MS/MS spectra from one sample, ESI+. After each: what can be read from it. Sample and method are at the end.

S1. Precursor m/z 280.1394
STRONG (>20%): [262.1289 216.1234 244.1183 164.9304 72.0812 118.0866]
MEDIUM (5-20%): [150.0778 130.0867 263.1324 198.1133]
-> Fragments: 262.1289 C11H20NO6+, 244.1183 C11H18NO5+, 216.1234 C10H18NO4+, 130.0867 C6H12NO2+, 118.0866 C5H12NO2+, 72.0812 C4H10N+. Likely formula C11H21NO7 ([M+H]+, ion C11H22NO7+). Likely class: Carboxylic acids and derivatives. Estimated probability 1.00. RT 0.7 min.

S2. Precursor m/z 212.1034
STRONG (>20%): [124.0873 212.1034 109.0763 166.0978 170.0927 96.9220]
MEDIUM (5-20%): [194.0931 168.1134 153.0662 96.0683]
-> C9H13N3O3, [M+H]+: N-Acetyl-3-methylhistidine or an isomer (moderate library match). CC(=O)NC(Cc1cncn1C)C(=O)O. RT 0.7 min.

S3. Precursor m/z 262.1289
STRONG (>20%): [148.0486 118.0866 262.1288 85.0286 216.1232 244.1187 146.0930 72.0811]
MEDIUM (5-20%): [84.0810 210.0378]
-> acylcarnitine; CAR 4:1;O2; C11H19NO6; [M+H]+. RT 0.9 min.

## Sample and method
Sample origin: Rattus norvegicus
MS platform: Q Exactive
Sex: male
Study: Nicotine Feeding Response Metabolomics
Repository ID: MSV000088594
